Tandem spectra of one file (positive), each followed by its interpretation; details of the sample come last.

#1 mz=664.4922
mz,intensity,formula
57.0705,471,C4H9+
67.0547,122,C5H7+
69.0705,275,C5H9+
71.0861,356,C5H11+
81.0705,410,C6H9+
83.0858,199,C6H11+
85.1017,184,C6H13+
95.0858,410,C7H11+
97.1015,174,C7H13+
109.1012,204,C8H13+
111.1169,168,C8H15+
123.1170,178,C9H15+
224.8499,126,
523.4719,999,C33H63O4+ (loss of C2H8NO4P)
Assignment: Level 3: PE 30:0 | C35H70NO8P | [M+H]+. Retention time: 6.0 min.

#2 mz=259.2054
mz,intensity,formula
57.0705,69,C4H9+
97.0651,72,C6H9O+ (loss of C12H18)
133.1015,105,C10H13+ (loss of C8H14O)
157.1011,243,C12H13+ (loss of C6H14O)
159.1170,129,C12H15+ (loss of C6H12O)
161.0955,90,C11H13O+ (loss of C7H14)
170.1091,89,
171.1165,300,C13H15+ (loss of C5H12O)
175.1121,111,C12H15O+ (loss of C6H12)
184.1248,143,C14H16+•
199.1480,358,C15H19+ (loss of C3H8O)
217.1585,999,C15H21O+ (loss of C3H6)
217.1806,75,
259.2047,95,C18H27O+ precursor
Assignment: The ion is C18H27O+. (p = 0.94). Retention time: 6.0 min.

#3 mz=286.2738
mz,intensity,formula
57.0704,64,C4H9+
58.0658,33,
71.0859,74,C5H11+
86.0605,135,C4H8NO+
100.0761,237,C5H10NO+ (loss of C12H26O)
219.1260,69,
219.1526,74,
268.2633,999,C17H34NO+ (loss of H2O)
286.2742,214,C17H36NO2+ precursor
Assignment: Ion C17H36NO2+, likely [M+H]+ of C17H35NO2; structure open. (p = 0.89). Retention time: 5.3 min.

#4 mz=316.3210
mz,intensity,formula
57.0706,135,C4H9+
70.0657,97,
71.0861,89,C5H11+
79.0775,11,
85.1017,49,C6H13+
88.0762,226,
102.0917,13,
106.0865,363,
298.3101,36,C19H40NO+ (loss of H2O)
316.3206,999,C19H42NO2+ precursor
Assignment: The ion is C19H42NO2+. (p = 1.00). Retention time: 5.5 min.

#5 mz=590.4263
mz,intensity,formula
57.0706,234,C4H9+
71.0861,486,C5H11+
85.1017,240,C6H13+
87.0447,128,C4H7O2+
89.0602,999,
121.0649,221,C8H9O+
133.0860,465,
147.0804,87,C10H11O+
149.0963,58,C10H13O+
165.0912,124,C10H13O2+
177.1121,108,
209.1169,42,C12H17O3+
247.2056,203,C17H27O+
291.2325,236,C19H31O2+
Assignment: Ion C31H60NO9+, likely [M+NH4]+ of C31H56O9; structure open. Likely class: Phenol ethers. (p = 0.98). Retention time: 5.8 min.
Possible structures for C31H56O9 [M+NH4]+ (probability): CCCCCCCCCc1ccc(OCCOCCOCCOCCOCCOCCOCCOCCO)cc1 0.42; CCCCCCC(C)(C)c1ccc(OCCOCCOCCOCCOCCOCCOCCOCCO)cc1 0.07; CCC(C)CCC(CC)c1ccc(OCCOCCOCCOCCOCCOCCOCCOCCO)cc1 0.03; other 0.48

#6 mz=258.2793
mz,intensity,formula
57.0706,999,C4H9+
58.0658,45,C3H8N+
71.0862,724,C5H11+ (loss of C11H25NO)
83.0859,33,
85.1017,409,C6H13+ (loss of C10H23NO)
258.2792,697,C16H36NO+ precursor
Assignment: The ion is C16H36NO+. (p = 1.00). Retention time: 5.7 min.

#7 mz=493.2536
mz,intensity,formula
57.0706,188,C4H9+
69.0704,65,C5H9+
71.0861,137,C5H11+
81.0706,88,C6H9+
85.1017,87,C6H13+
95.0859,100,C7H11+
176.9923,537,C3H7NaO5P+
195.0028,999,C3H9NaO6P+
269.0389,84,
299.2578,698,C18H35O3+ (loss of C3H8NaO6P)
401.2061,148,C18H35NaO6P+ (loss of C3H8O3)
419.2165,57,C18H37NaO7P+ (loss of C3H6O2)
475.2416,65,
493.2536,399,C21H43NaO9P+ precursor
Assignment: Lipid LPG 15:0 (C21H43O9P, [M+Na]+); chains and positions are not fixed. (p = 0.92). Retention time: 5.4 min.

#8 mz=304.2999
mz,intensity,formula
58.0658,251,C3H8N+
80.0500,138,C5H6N+
85.9543,27,
91.0547,674,C7H7+
133.0709,27,
212.2368,297,C14H30N+ (loss of C7H8)
219.9036,120,
304.2995,999,C21H38N+ precursor
Assignment: The ion is C21H38N+. Likely class: Benzene and substituted derivatives. (p = 1.00). Retention time: 5.7 min.

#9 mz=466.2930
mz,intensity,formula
55.0549,153,C4H7+
57.0342,109,C3H5O+
57.0706,87,C4H9+
69.0706,241,C5H9+
81.0704,161,C6H9+
83.0862,118,C6H11+
93.0705,73,C7H9+
95.0858,118,C7H11+
97.1014,98,C7H13+
107.0858,81,C8H11+
109.1014,114,C8H13+
121.1009,115,C9H13+
149.1327,83,C11H17+
325.2735,999,C20H37O3+ (loss of C2H8NO4P)
Assignment: Level 3: LPE 17:1 | C22H44NO7P | [M+H]+. The chain is known only by its carbons and double bonds. Retention time: 5.5 min.

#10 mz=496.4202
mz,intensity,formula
89.0601,999,
133.0859,501,
177.1120,117,
283.1744,118,C12H27O7+
303.3299,32,
Assignment: Ion C26H58NO7+, likely [M+NH4]+ of C26H54O7; structure open. Likely class: Organooxygen compounds. (p = 0.91). Retention time: 6.2 min.
Possible structures for C26H54O7 [M+NH4]+ (probability): 3,6,9,12,15,18-Hexaoxadotriacontan-1-ol, CCCCCCCCCCCCCCOCCOCCOCCOCCOCCOCCO 0.30; CCCCCCCCCCCCC(C)OCCOCCOCCOCCOCCOCCO (in silico) 0.07; other 0.63

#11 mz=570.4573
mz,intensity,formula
87.0446,41,C4H7O2+
89.0602,999,C4H9O2+
133.0860,512,C6H13O3+
177.1120,104,C8H17O4+
371.2273,32,
Assignment: Ion C29H64NO9+, likely [M+NH4]+ of C29H60O9; structure open. Likely class: Organooxygen compounds. (p = 0.96). Retention time: 6.0 min.
Possible structures for C29H60O9 [M+NH4]+ (probability): CCCCCCCCCCCC(C)OCCOCCOCCOCCOCCOCCOCCOCCO 0.26; CCCCCCCCCCCCCOCCOCCOCCOCCOCCOCCOCCOCCO 0.14; CCCCCCCCCCC(CC)OCCOCCOCCOCCOCCOCCOCCOCCO (in silico) 0.04; CCCCCCC(CCCCCC)OCCOCCOCCOCCOCCOCCOCCOCCO (in silico) 0.03; other 0.53

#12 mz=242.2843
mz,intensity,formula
57.0706,928,C4H9+ (loss of C12H27N)
60.0133,65,
71.0862,595,C5H11+ (loss of C11H25N)
73.9815,53,
85.1018,328,C6H13+ (loss of C10H23N)
130.0652,268,
131.1220,51,
139.0949,52,
242.2842,999,C16H36N+ precursor
Assignment: The ion is C16H36N+. Likely class: Organonitrogen compounds. (p = 1.00). Retention time: 5.7 min.

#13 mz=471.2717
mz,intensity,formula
57.0341,49,C3H5O+
57.0705,194,C4H9+
67.0548,39,
69.0705,91,C5H9+
71.0861,154,C5H11+
81.0704,104,C6H9+
83.0861,71,C6H11+
85.1017,107,C6H13+
95.0860,127,C7H11+
97.1016,39,
98.9845,106,H4O4P+
109.1013,69,C8H13+
155.0103,169,C3H8O5P+
299.2578,999,C18H35O3+ (loss of C3H9O6P)
Assignment: Lipid LPG 15:0 (C21H43O9P, [M+H]+); chains and positions are not fixed. (p = 0.94). Retention time: 5.4 min.

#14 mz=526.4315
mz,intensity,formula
89.0602,999,
107.0706,32,
133.0860,516,
177.1122,112,
327.2007,62,C14H31O8+ (loss of C13H29N)
Assignment: Ion C27H60NO8+, likely [M+NH4]+ of C27H56O8; structure open. Likely class: Organooxygen compounds. (p = 0.98). Retention time: 6.0 min.
Possible structures for C27H56O8 [M+NH4]+ (probability): CCCCCCCCCCCCCOCCOCCOCCOCCOCCOCCOCCO 0.19; CCCCCCCCCCCC(C)OCCOCCOCCOCCOCCOCCOCCO (in silico) 0.10; other 0.71

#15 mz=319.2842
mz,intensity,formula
57.0706,495,C4H9+
71.0861,349,C5H11+
85.1016,203,C6H13+
89.0601,999,
107.0706,44,C4H11O3+
133.0861,84,
151.0963,118,C6H15O4+ (loss of C12H24)
223.0220,47,
Assignment: Triethylene Glycol Monododecyl Ether, C18H38O4, [M+H]+, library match (level 2). SMILES CCCCCCCCCCCCOCCOCCOCCO The spectrum does not place double bonds or branches. Retention time: 6.0 min.

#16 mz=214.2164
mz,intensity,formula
55.0549,290,C4H7+ (loss of C9H21NO)
56.0500,48,C3H6N+ (loss of C10H22O)
57.0705,135,C4H9+ (loss of C9H19NO)
60.0449,33,C2H6NO+ (loss of C11H22)
67.0546,46,C5H7+ (loss of C8H21NO)
69.0705,333,C5H9+ (loss of C8H19NO)
70.0657,256,C4H8N+ (loss of C9H20O)
71.0860,43,C5H11+ (loss of C8H17NO)
83.0861,247,C6H11+ (loss of C7H17NO)
84.0813,312,C5H10N+ (loss of C8H18O)
97.1015,109,C7H13+ (loss of C6H15NO)
141.0008,34,
196.2057,57,C13H26N+ (loss of H2O)
214.2164,999,C13H28NO+ precursor
Assignment: Ion C13H28NO+, likely [M+H]+ of C13H27NO; structure open. (p = 0.79). Retention time: 6.1 min.

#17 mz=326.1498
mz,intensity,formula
69.0705,42,C5H9+
167.0599,32,
185.0709,603,C11H9N2O+ (loss of C7H11NO2)
212.0818,123,C12H10N3O+ (loss of C6H10O2)
213.0658,410,C12H9N2O2+ (loss of C6H11NO)
224.0814,30,
262.1335,54,C17H16N3+ (loss of CH2O2 + H2O)
280.1442,999,C17H18N3O+ (loss of CH2O2)
326.1499,162,C18H20N3O3+ precursor
Assignment: Ion C18H20N3O3+, likely [M+H]+ of C18H19N3O3; structure open. (p = 1.00). Retention time: 5.4 min.
Possible structures for C18H19N3O3 [M+H]+ (probability): CCC(C)C(NC(=O)c1cc2c(cn1)[nH]c1ccccc12)C(=O)O 0.05; CC(C)CC(NC(=O)c1nccc2c1[nH]c1ccccc12)C(=O)O (in silico) 0.04; CC(C)CC(NC(=O)c1cc2c(cn1)[nH]c1ccccc12)C(=O)O 0.03; other 0.88

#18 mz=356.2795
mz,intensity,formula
60.0450,271,C2H6NO+
67.0548,336,C5H7+
81.0704,543,C6H9+
85.1016,196,C6H13+
95.0858,484,C7H11+
109.1014,419,C8H13+
113.0962,240,C7H13O+
168.1385,999,C10H18NO+ (loss of C10H20O3)
186.1488,912,C10H20NO2+ (loss of C10H18O2)
210.1484,377,C12H20NO2+ (loss of C8H18O2)
278.2474,206,C18H32NO+ (loss of C2H6O3)
279.2328,260,C18H31O2+ (loss of C2H7NO2)
296.2584,612,C18H34NO2+ (loss of C2H4O2)
356.2794,487,C20H38NO4+ precursor
Assignment: The ion is C20H38NO4+. (p = 0.98). Retention time: 5.4 min.

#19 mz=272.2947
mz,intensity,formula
57.0705,369,C4H9+
62.0606,478,C2H8NO+
71.0862,189,C5H11+
79.1018,28,
85.1014,110,C6H13+ (loss of C11H25NO)
139.9449,25,
185.0703,138,
224.1513,55,
272.2944,999,C17H38NO+ precursor
Assignment: Ion C17H38NO+, likely [M+H]+ of C17H37NO; structure open. (p = 0.97). Retention time: 5.5 min.
Possible structures for C17H37NO [M+H]+ (probability): CCCCCCCCCCCCCC(C)NCCO (in silico) 0.12; 2-pentadecoxyethanamine, CCCCCCCCCCCCCCCOCCN 0.10; other 0.78

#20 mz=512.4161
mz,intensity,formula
89.0602,999,C4H9O2+
133.0860,497,C6H13O3+
177.1123,104,C8H17O4+
218.0507,57,
327.2012,73,C14H31O8+ (loss of C12H27N)
Assignment: Ion C26H58NO8+, likely [M+NH4]+ of C26H54O8; structure open. Likely class: Organooxygen compounds. (p = 0.96). Retention time: 5.9 min.
Possible structures for C26H54O8 [M+NH4]+ (probability): Dodecylheptaglycol, CCCCCCCCCCCCOCCOCCOCCOCCOCCOCCOCCO 0.30; CCCCCCCCCCC(C)OCCOCCOCCOCCOCCOCCOCCO (in silico) 0.05; other 0.65

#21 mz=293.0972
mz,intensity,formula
70.0406,69,
123.0242,999,C7H4FO+ (loss of C12H10O)
197.0595,119,C13H9O2+ (loss of C6H5F)
293.0968,233,C19H14FO2+ precursor
Assignment: Ion C19H14FO2+, likely [M+H]+ of C19H13FO2; structure open. Likely class: Benzene and substituted derivatives. (p = 0.99). Retention time: 5.8 min.
Possible structures for C19H13FO2 [M+H]+ (probability): (2-fluorophenyl)-(4-phenoxyphenyl)methanone, O=C(c1ccc(Oc2ccccc2)cc1)c1ccccc1F 0.26; (4-fluorophenyl)-(4-phenoxyphenyl)methanone, O=C(c1ccc(F)cc1)c1ccc(Oc2ccccc2)cc1 0.08; other 0.66

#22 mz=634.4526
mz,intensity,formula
57.0705,181,C4H9+ (piece *CCCC)
71.0861,480,C5H11+ (piece *CCCCC)
85.1017,228,C6H13+ (piece *CCCCCC)
87.0445,160,C4H7O2+
89.0602,999,C4H9O2+ (piece *CCOCCO)
121.0648,155,C8H9O+
133.0860,448,C6H13O3+ (piece *CCOCCOCCO)
147.0807,98,C10H11O+
149.0965,49,C10H13O+
165.0911,87,C10H13O2+
177.1115,87,C8H17O4+ (piece *CCOCCOCCOCCO)
247.2054,226,C17H27O+ (piece *CCOc1ccc(CCCCCCCCC)cc1)
291.2322,179,C19H31O2+ (piece *CCOCCOc1ccc(CCCCCCCCC)cc1)
303.3230,44,
Assignment: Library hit: Nonoxynol-9; C33H60O10; [M+NH4]+; CCCCCCCCCc1ccc(OCCOCCOCCOCCOCCOCCOCCOCCOCCO)cc1. Compound class: Benzenoids / Phenol ethers. Retention time: 5.8 min.

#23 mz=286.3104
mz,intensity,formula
57.0706,999,C4H9+
58.0655,42,C3H8N+
69.0703,36,
71.0861,762,C5H11+
72.8890,31,
82.9451,35,
83.0861,64,C6H11+
85.1017,393,C6H13+
171.0141,125,
172.0135,116,
199.9589,36,
286.3099,755,C18H40NO+ precursor
Assignment: The ion is C18H40NO+. (p = 1.00). Retention time: 6.2 min.

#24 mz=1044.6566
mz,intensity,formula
116.0692,45,
320.2306,130,
365.2521,53,
391.2675,209,
463.2521,69,
481.2628,133,
594.3469,89,
671.4713,77,
693.4155,79,
742.5088,94,
814.4938,66,
832.5029,66,
945.5865,69,C47H82N6NaO12+ (loss of C5H9NO)
1044.6560,999,C52H91N7NaO13+ precursor
Assignment: Ion C52H91N7NaO13+, likely [M+Na]+ of C52H91N7O13; structure open. Likely class: Peptidomimetics. (p = 0.99). Retention time: 6.4 min.
Possible structures for C52H91N7O13 [M+Na]+ (probability): CC(C)CCCCCCCCCC1CC(=O)NC(CCC(=O)O)C(=O)NC(CC(C)C)C(=O)NC(CC(C)C)C(=O)NC(C(C)C)C(=O)NC(CC(=O)O)C(=O)NC(CC(C)C)C(=O)NC(C(C)C)C(=O)O1 0.30; CCC(C)CCCCCCCCC1CC(=O)NC(CCC(=O)O)C(=O)NC(CC(C)C)C(=O)NC(CC(C)C)C(=O)NC(C(C)C)C(=O)NC(CC(=O)O)C(=O)NC(CC(C)C)C(=O)NC(C(C)C)C(=O)O1 0.11; other 0.59

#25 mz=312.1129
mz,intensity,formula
74.0968,44,
142.9381,31,
167.0605,57,C11H7N2+ (loss of C9H7NO)
185.0710,999,C11H9N2O+ (loss of C9H5N)
213.0663,330,
312.1121,252,C20H14N3O+ precursor
Assignment: Ion C20H14N3O+, likely [M+H]+ of C20H13N3O; structure open. (p = 0.99). Retention time: 5.3 min.
Possible structures for C20H13N3O [M+H]+ (probability): (1H-Indol-3-yl)(9H-pyrido[3,4-b]indol-1-yl)methanone, O=C(c1c[nH]c2ccccc12)c1nccc2c1[nH]c1ccccc12 0.16; Marinoquinoline F, O=C(c1c[nH]c2ccccc12)c1nc2ccccc2c2cc[nH]c12 0.10; other 0.74

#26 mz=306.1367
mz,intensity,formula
70.0406,999,
125.0154,225,C7H6Cl+ (loss of C9H15N3O)
138.9946,36,
306.1364,175,C16H21ClN3O+ precursor
Assignment: Ion C16H21ClN3O+, likely [M+H]+ of C16H20ClN3O; structure open. Likely class: Benzene and substituted derivatives. (p = 1.00). Retention time: 5.4 min.
Possible structures for C16H20ClN3O [M+H]+ (probability): CC(C)(C1CC1)C(O)(Cn1cncn1)c1ccc(Cl)cc1 0.20; other 0.80

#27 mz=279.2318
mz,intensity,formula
57.0706,622,C4H9+
67.0549,768,C5H7+
69.0705,217,C5H9+
81.0704,999,C6H9+ (loss of C12H22O2)
85.1017,703,C6H13+ (loss of C12H18O2)
93.0703,245,C7H9+ (loss of C11H22O2)
95.0860,823,C7H11+ (loss of C11H20O2)
107.0859,193,C8H11+ (loss of C10H20O2)
109.1015,418,C8H13+ (loss of C10H18O2)
113.0963,646,C7H13O+ (loss of C11H18O)
123.1169,221,C9H15+ (loss of C9H16O2)
133.1012,343,C10H13+ (loss of C8H18O2)
135.1168,201,C10H15+ (loss of C8H16O2)
279.2307,249,C18H31O2+ precursor
Assignment: The ion is C18H31O2+. Likely class: Fatty Acyls. (p = 1.00). Retention time: 5.4 min.

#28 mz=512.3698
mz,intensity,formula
70.0657,308,C4H8N+
84.0449,209,C4H6NO+
102.0553,411,C4H8NO2+
115.0868,999,C5H11N2O+
217.9489,57,
268.2632,74,C17H34NO+
Assignment: The ion is C27H50N3O6+. Likely class: Carboxylic acids and derivatives. (p = 0.94). Retention time: 5.6 min.

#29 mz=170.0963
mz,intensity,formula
62.0016,12,
64.9992,10,
92.0499,136,C6H6N+ (loss of C6H6)
93.0577,119,C6H7N+•
114.1277,36,
170.0963,999,C12H12N+ precursor
Assignment: The ion is C12H12N+. Likely class: Benzene and substituted derivatives. (p = 1.00). Retention time: 6.2 min.

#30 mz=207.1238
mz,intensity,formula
66.0343,37,
80.9485,181,
83.0608,315,C4H7N2+ (loss of C6H8N2O)
84.0448,82,C4H6NO+ (loss of C6H9N3)
95.0088,37,
110.8794,36,
115.9645,278,
124.0870,264,C6H10N3+ (loss of C4H5NO)
133.9747,115,
148.0870,391,C8H10N3+ (loss of C2H5NO)
165.1133,999,C8H13N4+ (loss of C2H2O)
166.0976,294,C8H12N3O+ (loss of C2H3N)
181.9616,34,
207.1243,216,C10H15N4O+ precursor
Assignment: The ion is C10H15N4O+. (p = 0.95). Retention time: 6.2 min.

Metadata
Organism or sample type: Bacillus subtilis
Mass spectrometer: Q Exactive HF
Preparation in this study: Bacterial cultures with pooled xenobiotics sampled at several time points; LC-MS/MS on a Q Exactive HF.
Time: time point 7
Method: Q Exactive HF
Title: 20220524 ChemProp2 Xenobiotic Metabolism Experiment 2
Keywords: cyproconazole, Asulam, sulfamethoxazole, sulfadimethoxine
